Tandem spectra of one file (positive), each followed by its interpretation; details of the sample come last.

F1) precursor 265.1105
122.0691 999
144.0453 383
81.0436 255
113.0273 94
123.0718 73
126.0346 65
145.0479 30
[M]+, C12H17N4OS, Cc1ncc(C[n+]2csc(CCO)c2C)c(=N)[nH]1, Thiamine [level 2]. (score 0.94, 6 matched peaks). RT = 0.3 min

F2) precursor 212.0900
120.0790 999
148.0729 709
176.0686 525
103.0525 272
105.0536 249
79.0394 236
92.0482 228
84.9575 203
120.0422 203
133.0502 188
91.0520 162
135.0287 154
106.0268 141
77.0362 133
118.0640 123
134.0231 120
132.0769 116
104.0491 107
Likely formula C10H13NO4 ([M+H]+, ion C10H14NO4+). Confidence 0.98. RT = 1.4 min

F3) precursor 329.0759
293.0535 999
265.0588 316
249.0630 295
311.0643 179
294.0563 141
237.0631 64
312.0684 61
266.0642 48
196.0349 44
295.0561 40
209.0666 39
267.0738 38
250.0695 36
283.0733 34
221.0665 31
Likely formula C16H12N2O6 ([M+H]+, ion C16H13N2O6+). Confidence 0.98. RT = 2.7 min.
Chance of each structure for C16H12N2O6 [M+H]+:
  11% Actinocin, Cc1c2oc3c(C)ccc(C(=O)O)c3nc-2c(C(=O)O)c(N)c1=O
  89% other

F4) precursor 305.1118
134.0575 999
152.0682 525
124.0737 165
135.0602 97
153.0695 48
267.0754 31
Likely formula C15H16N2O5 ([M+H]+, ion C15H17N2O5+). Class: Pyridines and derivatives. Confidence 0.96. RT = 2.7 min

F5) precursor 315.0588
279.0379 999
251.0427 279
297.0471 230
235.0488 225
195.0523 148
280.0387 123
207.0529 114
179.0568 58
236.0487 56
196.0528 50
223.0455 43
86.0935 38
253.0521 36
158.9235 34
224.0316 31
Likely formula C15H10N2O6 ([M+H]+, ion C15H11N2O6+). Confidence 0.97. RT = 2.8 min

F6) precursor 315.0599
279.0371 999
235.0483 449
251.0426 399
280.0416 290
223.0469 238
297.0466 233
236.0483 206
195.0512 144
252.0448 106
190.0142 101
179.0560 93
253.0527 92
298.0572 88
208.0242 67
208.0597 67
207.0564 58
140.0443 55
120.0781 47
Likely formula C15H10N2O6 ([M+H]+, ion C15H11N2O6+). Confidence 0.97. RT = 2.9 min

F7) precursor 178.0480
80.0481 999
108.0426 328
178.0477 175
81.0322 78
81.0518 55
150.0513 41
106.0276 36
Fragment formulas: 108.0426 C6H6NO+, 81.0322 C5H5O+, 80.0481 C5H6N+. The ion is C9H8NO3+. Confidence 1.00. RT = 3.0 min.
Chance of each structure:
  30% N-Acetyl Mesalazine, CC(=O)Nc1ccc(O)c(C(=O)O)c1 as [M+H-H2O]+
  19% 4-(furan-2-ylmethylidene)-2-methyl-1,3-oxazol-5-one, CC1=NC(=Cc2ccco2)C(=O)O1 as [M+H]+
  3% 2-acetyl-6H-furo[2,3-b]pyrrole-5-carbaldehyde, CC(=O)c1cc2cc(C=O)[nH]c2o1 as [M+H]+
  3% 4-(furan-3-ylmethylidene)-2-methyl-1,3-oxazol-5-one, CC1=NC(=Cc2ccoc2)C(=O)O1 as [M+H]+
  45% other

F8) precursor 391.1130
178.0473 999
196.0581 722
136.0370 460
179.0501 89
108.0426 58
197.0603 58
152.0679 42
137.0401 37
The ion is C18H19N2O8+. Class: Benzene and substituted derivatives. Confidence 1.00. RT = 3.0 min

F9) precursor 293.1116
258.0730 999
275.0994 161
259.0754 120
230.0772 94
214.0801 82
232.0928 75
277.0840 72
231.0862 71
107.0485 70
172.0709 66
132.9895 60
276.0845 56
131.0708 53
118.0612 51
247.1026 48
Main product ions: 275.0994 C14H15N2O4+, 258.0730 C14H12NO4+, 230.0772 C13H12NO3+. The ion is C14H17N2O5+. Confidence 1.00. RT = 3.3 min

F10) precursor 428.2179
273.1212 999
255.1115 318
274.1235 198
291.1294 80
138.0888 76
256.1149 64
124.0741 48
The ion is C23H30N3O5+. Confidence 0.97. RT = 3.5 min

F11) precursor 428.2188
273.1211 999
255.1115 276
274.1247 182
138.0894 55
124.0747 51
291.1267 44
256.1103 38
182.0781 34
The ion is C23H30N3O5+. Confidence 0.97. RT = 3.7 min

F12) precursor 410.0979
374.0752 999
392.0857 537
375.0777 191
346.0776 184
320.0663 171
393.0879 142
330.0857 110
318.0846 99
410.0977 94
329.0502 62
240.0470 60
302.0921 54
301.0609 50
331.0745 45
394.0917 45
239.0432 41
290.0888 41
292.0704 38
Likely formula C20H15N3O7 ([M+H]+, ion C20H16N3O7+). Confidence 0.96. RT = 3.8 min

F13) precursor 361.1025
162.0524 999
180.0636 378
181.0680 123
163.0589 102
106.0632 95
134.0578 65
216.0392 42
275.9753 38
Fragment formulas: 180.0636 C9H10NO3+, 163.0589 C6H11O5+, 162.0524 C9H8NO2+. Likely formula C17H16N2O7 ([M+H]+, ion C17H17N2O7+). Confidence 0.91. RT = 3.8 min

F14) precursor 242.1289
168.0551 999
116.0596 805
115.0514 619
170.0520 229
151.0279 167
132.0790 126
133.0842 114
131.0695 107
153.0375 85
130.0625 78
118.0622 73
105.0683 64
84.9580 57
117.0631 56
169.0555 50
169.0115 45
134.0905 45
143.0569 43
Peaks explained: 168.0551 C9H11ClN+, 132.0790 C9H10N+. threo-Dihydrobupropion, CC(NC(C)(C)C)C(O)c1cccc(Cl)c1; C13H20ClNO, [M+H]+. No standard was run. Class: Benzene and substituted derivatives. Confidence 0.94. RT = 4.0 min.
Chance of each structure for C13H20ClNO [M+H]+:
  94% threo-Dihydrobupropion, CC(NC(C)(C)C)C(O)c1cccc(Cl)c1
  6% other

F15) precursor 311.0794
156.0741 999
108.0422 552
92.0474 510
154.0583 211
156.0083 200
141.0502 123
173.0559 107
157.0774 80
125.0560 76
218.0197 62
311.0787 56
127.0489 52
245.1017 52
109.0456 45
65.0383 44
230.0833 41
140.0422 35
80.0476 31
Sulfadimethoxine, C12H14N4O4S, [M+H]+, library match (level 2). SMILES COc1cc(NS(=O)(=O)c2ccc(N)cc2)nc(OC)n1. RT = 4.3 min

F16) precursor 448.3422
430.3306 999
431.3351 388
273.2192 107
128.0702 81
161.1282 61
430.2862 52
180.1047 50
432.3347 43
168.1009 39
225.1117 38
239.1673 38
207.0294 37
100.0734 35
The ion is C27H46NO4+. Class: Steroids and steroid derivatives. Confidence 1.00. RT = 4.4 min

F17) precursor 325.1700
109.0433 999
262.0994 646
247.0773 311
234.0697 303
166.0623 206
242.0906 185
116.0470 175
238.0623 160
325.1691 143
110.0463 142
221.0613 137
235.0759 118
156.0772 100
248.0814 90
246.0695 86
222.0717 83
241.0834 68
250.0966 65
Tentative: Citalopram (C20H21FN2O, [M+H]+), CN(C)CCCC1(c2ccc(F)cc2)OCc2cc(C#N)ccc21, or a close isomer. Compound class: Benzenoids / Benzene and substituted derivatives. RT = 4.5 min

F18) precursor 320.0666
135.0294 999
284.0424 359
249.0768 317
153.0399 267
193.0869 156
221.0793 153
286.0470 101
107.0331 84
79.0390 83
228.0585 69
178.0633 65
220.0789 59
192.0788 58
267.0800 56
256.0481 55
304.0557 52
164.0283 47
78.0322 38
Assigned ions: 284.0424 C16H11ClNO2+, 221.0793 C12H13O4+. Likely formula C16H14ClNO4 ([M+H]+, ion C16H15ClNO4+). Confidence 0.91. RT = 5.3 min

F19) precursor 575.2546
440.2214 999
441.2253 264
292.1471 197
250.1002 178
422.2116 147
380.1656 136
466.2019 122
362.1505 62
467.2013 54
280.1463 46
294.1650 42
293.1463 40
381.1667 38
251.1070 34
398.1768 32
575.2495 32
Level 3: C33H35FN2O6 | [M+H]+ | para-Hydroxyatorvastatin or isomer | CC(C)c1c(C(=O)Nc2ccc(O)cc2)c(-c2ccccc2)c(-c2ccc(F)cc2)n1CCC(O)CC(O)CC(=O)O Alternative with the same formula: ortho-Hydroxyatorvastatin (CC(C)c1c(C(=O)Nc2ccccc2O)c(-c2ccccc2)c(-c2ccc(F)cc2)n1CCC(O)CC(O)CC(=O)O). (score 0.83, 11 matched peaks). RT = 5.3 min

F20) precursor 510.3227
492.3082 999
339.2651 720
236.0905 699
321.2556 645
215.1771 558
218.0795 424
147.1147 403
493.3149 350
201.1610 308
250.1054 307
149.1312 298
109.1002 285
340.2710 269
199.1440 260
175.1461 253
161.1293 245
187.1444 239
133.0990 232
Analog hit: Taurodeoxycholic acid | CC(CCC(=O)NCCS(=O)(=O)O)C1CCC2C3CCC4CC(O)CCC4(C)C3CC(O)C12C | [M+H-H2O]+ | delta +28.0313 | +C2H4. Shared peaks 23, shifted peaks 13. That gives C28H48NO5S+. The formula is firmer than the structure. RT = 6.1 min

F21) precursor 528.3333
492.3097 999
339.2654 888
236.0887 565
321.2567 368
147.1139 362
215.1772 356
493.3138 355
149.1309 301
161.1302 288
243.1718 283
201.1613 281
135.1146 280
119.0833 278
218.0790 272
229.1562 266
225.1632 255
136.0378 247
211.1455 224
Likely formula C31H45NO6 ([M+H]+, ion C31H46NO6+). Confidence 0.96. RT = 6.1 min.
Chance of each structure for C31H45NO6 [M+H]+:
  18% CC(CCC(=O)Nc1ccc(O)c(C(=O)O)c1)C1CCC2C3CCC4CC(O)CCC4(C)C3CC(O)C12C (in silico)
  6% CC(CCC(=O)Nc1ccc(O)c(C(=O)O)c1)C1CCC2C3C(O)CC4CC(O)CCC4(C)C3CCC12C
  76% other

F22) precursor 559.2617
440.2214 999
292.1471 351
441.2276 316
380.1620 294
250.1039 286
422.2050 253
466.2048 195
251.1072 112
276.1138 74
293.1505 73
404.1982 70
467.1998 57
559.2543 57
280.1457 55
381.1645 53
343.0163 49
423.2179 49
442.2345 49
Main product ions: 467.1998 C31H28FO3+, 292.1471 C20H19FN+, 280.1457 C19H19FN+. Likely formula C33H35FN2O5 ([M+H]+, ion C33H36FN2O5+). Class: Pyrroles. Confidence 0.97. RT = 6.1 min

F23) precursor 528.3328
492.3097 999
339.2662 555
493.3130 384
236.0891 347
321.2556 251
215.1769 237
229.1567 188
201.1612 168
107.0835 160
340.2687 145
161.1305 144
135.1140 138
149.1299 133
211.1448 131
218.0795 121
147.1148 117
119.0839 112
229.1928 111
Likely formula C31H45NO6 ([M+H]+, ion C31H46NO6+). Class: Steroids and steroid derivatives. Confidence 0.98. RT = 6.5 min.
Chance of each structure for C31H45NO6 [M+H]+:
  18% CC(CCC(=O)Nc1ccc(O)c(C(=O)O)c1)C1CCC2C3CCC4CC(O)CCC4(C)C3CC(O)C12C (in silico)
  6% CC(CCC(=O)Nc1ccc(O)c(C(=O)O)c1)C1CCC2C3C(O)CC4CC(O)CCC4(C)C3CCC12C
  76% other

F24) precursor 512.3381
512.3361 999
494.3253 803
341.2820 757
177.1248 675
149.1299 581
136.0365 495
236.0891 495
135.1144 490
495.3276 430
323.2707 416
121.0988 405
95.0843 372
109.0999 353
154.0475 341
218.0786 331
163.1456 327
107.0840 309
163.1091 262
Likely formula C31H45NO5 ([M+H]+, ion C31H46NO5+). Class: Steroids and steroid derivatives. Confidence 0.96. RT = 7.2 min.
Chance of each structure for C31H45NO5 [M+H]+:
  20% CC(CCC(=O)Nc1ccc(O)c(C(=O)O)c1)C1CCC2C3CCC4CC(O)CCC4(C)C3CCC12C (in silico)
  5% CC(CCC(=O)Nc1ccc(O)c(C(=O)O)c1)C1CCC2C3C(O)CC4CCCCC4(C)C3CCC12C
  75% other

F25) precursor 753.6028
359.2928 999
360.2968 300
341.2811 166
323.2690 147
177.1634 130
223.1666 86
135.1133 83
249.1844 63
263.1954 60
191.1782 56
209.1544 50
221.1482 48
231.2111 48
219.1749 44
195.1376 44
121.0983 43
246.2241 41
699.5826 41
Fragment formulas: 359.2928 C24H39O2+, 341.2811 C24H37O+, 323.2690 C24H35+, 177.1634 C13H21+. The ion is C48H81O6+. Class: Steroids and steroid derivatives. Confidence 1.00. RT = 7.3 min

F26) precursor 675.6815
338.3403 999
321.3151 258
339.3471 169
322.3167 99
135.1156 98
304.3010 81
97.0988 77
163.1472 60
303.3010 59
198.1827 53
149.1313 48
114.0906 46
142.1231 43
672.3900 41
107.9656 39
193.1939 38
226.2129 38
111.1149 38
The ion is C44H87N2O2+. Class: Fatty Acyls. Confidence 0.99. RT = 9.9 min

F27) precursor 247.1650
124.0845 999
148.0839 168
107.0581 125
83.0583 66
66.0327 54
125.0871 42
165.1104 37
Ion formula probably C12H19N6+. Confidence 0.74. RT = 13.1 min

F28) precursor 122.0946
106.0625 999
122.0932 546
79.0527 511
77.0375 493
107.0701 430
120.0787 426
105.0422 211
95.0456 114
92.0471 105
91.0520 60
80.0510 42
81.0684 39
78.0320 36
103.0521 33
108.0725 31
Fragments: 106.0625 C7H8N+, 79.0527 C6H7+, 77.0375 C6H5+. C8H11N, [M+H]+: 3,4-Dimethylaniline or an isomer (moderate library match). Cc1ccc(N)cc1C The spectrum does not separate it from 2,4-Dimethylaniline (Cc1ccc(N)c(C)c1). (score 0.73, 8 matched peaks). RT = 13.1 min

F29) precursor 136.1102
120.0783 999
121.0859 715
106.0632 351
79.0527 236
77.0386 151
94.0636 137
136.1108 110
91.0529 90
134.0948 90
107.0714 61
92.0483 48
The ion is C9H14N+. Confidence 0.92. RT = 13.1 min

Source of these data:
Sample origin: Homo sapiens
MS platform: maXis
Sample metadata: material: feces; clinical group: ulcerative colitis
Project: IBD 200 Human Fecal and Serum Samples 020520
